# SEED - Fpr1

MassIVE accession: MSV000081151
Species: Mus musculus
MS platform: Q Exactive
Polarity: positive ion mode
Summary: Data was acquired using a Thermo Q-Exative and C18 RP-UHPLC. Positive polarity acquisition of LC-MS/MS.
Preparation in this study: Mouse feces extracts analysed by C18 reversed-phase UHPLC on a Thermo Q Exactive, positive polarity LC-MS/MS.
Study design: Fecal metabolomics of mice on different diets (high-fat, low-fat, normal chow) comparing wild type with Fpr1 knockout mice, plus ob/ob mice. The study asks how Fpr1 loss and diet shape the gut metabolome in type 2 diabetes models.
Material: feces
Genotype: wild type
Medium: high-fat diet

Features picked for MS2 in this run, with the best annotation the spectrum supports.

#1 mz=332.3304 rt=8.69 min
58.066;1981(C3H8N+)  87.044;769  91.054;6035(C7H7+)  107.967;1931  128.954;511  149.060;2720  169.849;479  184.889;2241  240.269;2396(C16H34N+ loss of C7H8)  332.331;10000(C23H42N+ precursor)
Annotation: [M]+ of C23H42N: Benzyl-dimethyl-tetradecylammonium, CCCCCCCCCCCCCC[N+](C)(C)Cc1ccccc1, or an isomer much like it. Class: Benzene and substituted derivatives. (p = 0.96).
Candidates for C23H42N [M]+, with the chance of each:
  Benzyl-dimethyl-tetradecylammonium, CCCCCCCCCCCCCC[N+](C)(C)Cc1ccccc1 (0.96)
  not listed (0.04)

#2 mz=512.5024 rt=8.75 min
71.086;612(C5H11+)  80.948;854  88.076;1083(C4H10NO+)  89.060;715  90.977;852  107.967;741  256.263;10000(C16H34NO+)  283.263;8408(C18H35O2+)  284.265;697  512.503;7349(C32H66NO3+ precursor)
Annotation: The ion is C32H66NO3+. (p = 0.99)

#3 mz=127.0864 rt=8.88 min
58.065;1165(C3H8N+ loss of C3H3NO)  59.061;5835(C2H7N2+ loss of C4H4O)  69.034;1343(C4H5O+ loss of C2H6N2)  82.065;831(C5H8N+ loss of CH3NO)  85.039;2395(C3H5N2O+ loss of C3H6)  85.076;3523(C4H9N2+ loss of C2H2O)  86.060;723(C4H8NO+ loss of C2H3N)  86.097;1015  109.076;4141(C6H9N2+ loss of H2O)  127.087;10000(C6H11N2O+ precursor)
Annotation: The ion is C6H11N2O+. (p = 1.00)

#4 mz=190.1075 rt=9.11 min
73.029;2820(C3H5O2+)  80.948;2255  87.044;10000(C4H7O2+)  107.061;864  107.967;4954  108.904;675  120.988;835  123.972;894  130.086;4922(C6H12NO2+ loss of C2H4O2)  138.959;646
Annotation: The ion is C8H16NO4+. (p = 0.97)

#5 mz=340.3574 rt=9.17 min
57.070;245(C4H9+)  80.948;177  88.076;2045(C4H10NO+)  165.819;170  184.889;1779  185.890;245  252.876;168  284.294;221(C18H38NO+ loss of C4H8)  313.977;180  340.358;10000(C22H46NO+ precursor)
Annotation: C22H46NO+; most likely C22H45NO as [M+H]+. No structure assigned. (p = 0.95).
Candidates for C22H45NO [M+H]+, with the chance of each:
  N-octadecylbutanamide, CCCCCCCCCCCCCCCCCCNC(=O)CCC (0.19)
  2-methyl-N-octadecylpropanamide, CCCCCCCCCCCCCCCCCCNC(=O)C(C)C (0.05)
  Docosanamide, CCCCCCCCCCCCCCCCCCCCCC(N)=O (0.05)
  not listed (0.71)

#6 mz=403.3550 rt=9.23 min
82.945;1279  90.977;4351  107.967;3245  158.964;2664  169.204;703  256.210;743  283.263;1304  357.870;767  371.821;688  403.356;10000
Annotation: No annotation.

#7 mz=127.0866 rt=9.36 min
58.066;852(C3H8N+ loss of C3H3NO)  59.061;7056(C2H7N2+ loss of C4H4O)  69.034;2361(C4H5O+ loss of C2H6N2)  70.066;862(C4H8N+ loss of C2H3NO)  84.081;1169(C5H10N+ loss of HNCO)  85.040;1074(C3H5N2O+ loss of C3H6)  85.076;3730(C4H9N2+ loss of C2H2O)  86.096;1259  109.076;3057(C6H9N2+ loss of H2O)  127.087;10000(C6H11N2O+ precursor)
Annotation: C6H11N2O+; most likely C6H10N2O as [M+H]+. No structure assigned. (p = 0.86).
Candidates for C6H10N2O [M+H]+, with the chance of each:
  2,4-dimethyl-4,5-dihydro-1H-pyrimidin-6-one, CC1=NC(C)CC(=O)N1 (0.09)
  2,5-dimethyl-4,5-dihydro-1H-pyrimidin-6-one, CC1=NCC(C)C(=O)N1 (0.05)
  not listed (0.86)

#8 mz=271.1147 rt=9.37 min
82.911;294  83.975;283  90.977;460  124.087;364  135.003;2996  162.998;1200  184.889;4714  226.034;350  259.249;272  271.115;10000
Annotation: No annotation.

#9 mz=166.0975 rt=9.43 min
80.948;461  83.060;408(C4H7N2+ loss of C4H5NO)  87.044;1207  107.061;720(C6H7N2+ loss of C2H5NO)  124.087;10000(C6H10N3+ loss of C2H2O)  125.071;1006(C6H9N2O+ loss of C2H3N)  125.082;807  125.090;414  148.087;1078(C8H10N3+ loss of H2O)  166.097;3574(C8H12N3O+ precursor)
Annotation: C8H12N3O+; most likely C8H11N3O as [M+H]+. No structure assigned. (p = 0.88).
Candidates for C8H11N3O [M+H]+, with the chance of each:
  N-(2,5-dimethylpyrimidin-4-yl)acetamide, CC(=O)Nc1nc(C)ncc1C (in silico) (0.09)
  CC(=O)Nc1cnc(C)nc1C (in silico) (0.04)
  CC(=O)Nc1nc(C)cnc1C (in silico) (0.04)
  not listed (0.83)
